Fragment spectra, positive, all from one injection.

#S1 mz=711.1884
#1 123.0443	36 C7H7O2+
#2 127.0391	100 C6H7O3+
#3 135.0441	28 C8H7O2+
#4 139.0390	75 C7H7O3+
#5 151.0391	18 C8H7O3+
#6 163.0389	51 C9H7O3+
#7 165.0570	9
#8 247.0642	47
#9 259.0600	20 C14H11O5+
#10 271.0595	31 C15H11O5+
#11 275.0544	26 C14H11O6+
#12 283.0596	17 C16H11O5+
#13 287.0547	31 C15H11O6+
#14 289.0706	31 C15H13O6+
#15 291.0860	40 C15H15O6+
#16 301.0704	17 C16H13O6+
#17 409.0912	35 C22H17O8+
#18 427.1047	14 C22H19O9+
Likely formula C35H34O16 ([M+H]+, ion C35H35O16+). Likely class: Flavonoids. Estimated probability 0.98. RT 1.6 min.
Possible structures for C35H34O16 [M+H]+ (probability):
- Oc1cc(O)c2c(c1)OC(c1ccc(O)c(O)c1)C(OC1OCC(O)C(O)C1O)C2c1c(O)cc(O)c2c1OC(c1ccc(O)c(O)c1)C(O)C2 (in silico) 16%
- Oc1cc(O)c2c(c1)OC(c1ccc(O)c(O)c1)C(O)C2c1c(OC2OCC(O)C(O)C2O)cc(O)c2c1OC(c1ccc(O)c(O)c1)C(O)C2 6%
- none of these 78%

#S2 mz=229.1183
#1 84.0449	61 C4H6NO+
#2 86.0969	12 C5H12N+
#3 114.0915	5
#4 115.0949	5
#5 116.0708	22 C5H10NO2+
#6 118.0864	58 C5H12NO2+
#7 138.0913	8 C8H12NO+
#8 155.1177	8 C8H15N2O+
#9 183.1127	100 C9H15N2O2+
#10 184.1162	11
#11 229.1185	14 precursor
Tentative: Pyroglutamylvaline (C10H16N2O4, [M+H]+), CC(C)C(NC(=O)C1CCC(=O)N1)C(=O)O, or a close isomer. (Organic acids and derivatives > Carboxylic acids and derivatives). RT 1.1 min.

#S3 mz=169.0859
#1 79.0549	20 C6H7+
#2 81.0705	26 C6H9+
#3 93.0704	7 C7H9+
#4 95.0496	9 C6H7O+
#5 95.0860	56 C7H11+
#6 97.0653	13 C6H9O+
#7 105.0703	16 C8H9+
#8 109.0288	17 C6H5O2+
#9 109.0651	34 C7H9O+
#10 111.0444	14 C6H7O2+
#11 123.0807	100
#12 124.0759	15
#13 124.0842	10
#14 125.0599	18 C7H9O2+
#15 126.0313	9
#16 141.0547	49 C7H9O3+
#17 151.0754	26 C9H11O2+
#18 169.0859	27 precursor
The ion is C9H13O3+. Estimated probability 1.00. RT 1.5 min.

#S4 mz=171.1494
#1 79.0553	4 C6H7+
#2 83.0860	22 C6H11+
#3 89.0715	66 C3H9N2O+
#4 93.0712	4
#5 95.0868	5
#6 97.0663	5
#7 97.1016	9 C7H13+
#8 99.0454	4
#9 107.0869	6
#10 109.1028	5
#11 111.0444	13
#12 125.0977	6
#13 139.0388	18
#14 171.1492	100 precursor
Likely formula C9H18N2O ([M+H]+, ion C9H19N2O+). Estimated probability 0.90. RT 0.0 min.
Possible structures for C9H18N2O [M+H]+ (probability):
- 3-Cyclohexyl-1,1-dimethylurea, CN(C)C(=O)NC1CCCCC1 25%
- 1-Cyclohexyl-3-ethylurea, CCNC(=O)NC1CCCCC1 5%
- none of these 70%

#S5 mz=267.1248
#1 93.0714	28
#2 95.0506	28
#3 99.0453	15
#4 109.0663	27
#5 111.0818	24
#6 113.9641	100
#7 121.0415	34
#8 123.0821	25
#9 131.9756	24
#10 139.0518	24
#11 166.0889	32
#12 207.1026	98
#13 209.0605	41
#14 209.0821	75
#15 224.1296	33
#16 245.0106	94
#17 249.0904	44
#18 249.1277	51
No confident match or formula. RT 1.3 min.

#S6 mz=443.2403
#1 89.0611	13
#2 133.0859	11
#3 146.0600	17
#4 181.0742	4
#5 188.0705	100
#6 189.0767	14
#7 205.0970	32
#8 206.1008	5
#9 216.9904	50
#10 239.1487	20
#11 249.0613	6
Not annotated. RT 1.1 min.

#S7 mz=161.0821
#1 79.0297	15 C4H3N2+
#2 92.0500	9 C6H6N+
#3 93.0452	59 C5H5N2+
#4 95.0609	17 C5H7N2+
#5 96.0448	22
#6 105.0339	8
#7 105.0447	4 C6H5N2+
#8 107.0608	5 C6H7N2+
#9 108.0561	6 C5H6N3+
#10 111.0557	9
#11 119.0606	18 C7H7N2+
#12 120.0559	88 C6H6N3+
#13 121.0645	23 C6H7N3+•
#14 134.0713	18 C7H8N3+
#15 136.0506	4
#16 161.0822	100 precursor
The ion is C8H9N4+. Estimated probability 0.97. RT 0.1 min.

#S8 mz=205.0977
#1 118.0653	7 C8H8N+
#2 144.0809	11 C10H10N+
#3 146.0600	69 C9H8NO+
#4 147.0417	14
#5 147.0634	7
#6 159.0916	8 C10H11N2+
#7 188.0706	100 C11H10NO2+
#8 189.0740	15
Putatively Tryptophan (C11H12N2O2, [M+H]+): NC(Cc1c[nH]c2ccccc12)C(=O)O Alternative with the same formula: O=C(O)CNCc1c[nH]c2ccccc12. (Organoheterocyclic compounds / Indoles and derivatives). RT 1.3 min.

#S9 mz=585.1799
#1 97.0297	4
#2 123.0443	49 C7H7O2+
#3 139.0390	100 C7H7O3+
#4 140.0425	9
#5 147.0444	10 C9H7O2+
#6 151.0406	5
#7 165.0547	21 C9H9O3+
#8 207.0682	6
#9 271.0854	4
#10 291.0861	50 C15H15O6+
#11 292.0897	10
The ion is C26H33O15+. Likely class: Flavonoids. Estimated probability 1.00. RT 1.5 min.

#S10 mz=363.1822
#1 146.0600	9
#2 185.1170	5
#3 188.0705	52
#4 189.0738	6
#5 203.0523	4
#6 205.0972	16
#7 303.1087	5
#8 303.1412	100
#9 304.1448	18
Unknown. RT 1.2 min.

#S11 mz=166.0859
#1 84.9602	11
#2 85.0653	5 C5H9O+
#3 93.0704	5 C7H9+
#4 103.0545	4 C8H7+
#5 107.0859	9 C8H11+
#6 109.0651	10 C7H9O+
#7 120.0810	100 C8H10N+
#8 121.0651	6 C8H9O+
#9 121.0843	10
#10 125.0599	12 C7H9O2+
#11 125.0962	4
#12 149.0597	11 C9H9O2+
#13 149.0961	5
#14 166.0860	6 precursor
The ion is C9H12NO2+. Estimated probability 1.00. RT 1.1 min.

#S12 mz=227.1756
#1 83.0861	4 C6H11+
#2 86.0970	5 C5H12N+
#3 100.1125	100 C6H14N+
#4 101.1158	8
#5 116.0709	8 C5H10NO2+
#6 123.0806	7
#7 165.0910	5
#8 209.1649	29 C12H21N2O+
#9 210.1684	5
#10 227.1754	49 precursor
The ion is C12H23N2O2+. Estimated probability 0.98. RT 1.4 min.

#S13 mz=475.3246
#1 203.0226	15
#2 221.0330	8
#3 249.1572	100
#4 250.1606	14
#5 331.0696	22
Unknown. RT 0.9 min.

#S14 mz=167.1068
#1 79.0549	20 C6H7+
#2 81.0705	31 C6H9+
#3 84.9603	35
#4 85.0653	36 C5H9O+
#5 91.0548	14 C7H7+
#6 93.0703	21 C7H9+
#7 95.0860	19 C7H11+
#8 107.0859	60 C8H11+
#9 109.0651	100 C7H9O+
#10 120.0810	27
#11 121.1014	27 C9H13+
#12 123.0806	38
#13 125.0961	27 C8H13O+
#14 131.0856	23 C10H11+
#15 141.0546	22
#16 149.0961	31 C10H13O+
#17 151.0755	13 C9H11O2+
#18 167.1065	46 precursor
The ion is best explained as C10H15O2+. RT 1.4 min.

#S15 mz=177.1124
#1 81.0705	7 C6H9+
#2 95.0860	8 C7H11+
#3 97.0653	100 C6H9O+
#4 98.0685	7
#5 119.0494	9
#6 123.0806	10
#7 141.0910	81 C8H13O2+
#8 142.0945	9
Likely formula C8H16O4 ([M+H]+, ion C8H17O4+). Estimated probability 0.97. RT 0.8 min.
Possible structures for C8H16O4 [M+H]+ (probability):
- CC(O)C1(O)CCC(O)OC1C (in silico) 18%
- 2,3-Dihydropyrenophorolic acid, CC(O)CCC(O)CCC(=O)O 4%
- none of these 78%

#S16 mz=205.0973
#1 118.0653	8 C8H8N+
#2 132.0808	4 C9H10N+
#3 144.0808	12 C10H10N+
#4 146.0600	70 C9H8NO+
#5 147.0634	8
#6 159.0916	8 C10H11N2+
#7 170.0599	4 C11H8NO+
#8 188.0705	100 C11H10NO2+
#9 189.0739	15
Putatively Tryptophan (C11H12N2O2, [M+H]+): NC(Cc1c[nH]c2ccccc12)C(=O)O Alternative with the same formula: O=C(O)CNCc1c[nH]c2ccccc12. (Organoheterocyclic compounds / Indoles and derivatives). RT 1.0 min.

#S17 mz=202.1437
#1 81.0705	15 C6H9+
#2 83.0497	30 C5H7O+
#3 86.0606	76 C4H8NO+
#4 87.0446	30 C4H7O2+
#5 99.0445	13 C5H7O2+
#6 101.0601	65 C5H9O2+
#7 111.0444	93 C6H7O2+
#8 114.0552	25 C5H8NO2+
#9 116.1073	15 C6H14NO+
#10 125.0599	16 C7H9O2+
#11 129.0548	64 C6H9O3+
#12 141.0910	28 C8H13O2+
#13 147.0651	18
#14 159.0328	16
#15 169.0860	16
#16 184.1332	100 C10H18NO2+
#17 185.0121	34
#18 202.1437	29 precursor
Likely formula C10H19NO3 ([M+H]+, ion C10H20NO3+). Estimated probability 0.89. RT 0.9 min.

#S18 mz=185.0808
#1 81.0712	8
#2 83.0861	14 C6H11+
#3 88.0222	20
#4 93.0713	7
#5 97.1026	10
#6 107.0871	8
#7 111.0814	4 C7H11O+
#8 121.1027	7
#9 125.0598	46 C7H9O2+
#10 139.0407	7
#11 153.0546	100 C8H9O3+
#12 154.0627	28 C8H10O3+•
#13 155.0361	10
#14 157.0514	8
#15 169.0522	9
#16 170.0573	55 C8H10O4+•
#17 171.0620	5
#18 185.0808	41 precursor
Likely formula C9H12O4 ([M+H]+, ion C9H13O4+). Likely class: Phenols. Estimated probability 0.99. RT 0.1 min.

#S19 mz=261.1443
#1 84.0450	37 C4H6NO+
#2 86.0970	100 C5H12N+
#3 87.1002	6
#4 130.0500	18 C5H8NO3+
#5 132.1019	80 C6H14NO2+
#6 133.1055	6
#7 144.0808	4
#8 159.0916	4
#9 198.1124	18 C10H16NO3+
#10 244.1175	17 C11H18NO5+
#11 245.0909	5
[M+H]+, C11H20N2O5, O=C(O)C(N)CCC(=O)NC(CC(C)C)C(=O)O, gamma-Glutamylleucine [level 2] A positional isomer or stereoisomer could give the same spectrum. Compound class: Organic acids and derivatives > Carboxylic acids and derivatives. RT 1.2 min.

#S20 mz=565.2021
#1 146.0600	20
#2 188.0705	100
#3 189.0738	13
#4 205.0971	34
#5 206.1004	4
Not annotated. RT 1.1 min.

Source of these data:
Organism listed for the study: Homo sapiens
Mass spectrometer: Q Exactive
Preparation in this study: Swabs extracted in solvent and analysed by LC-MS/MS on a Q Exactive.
Area: driver
Material: car surface swab
Dataset: MS Group 3 through 3
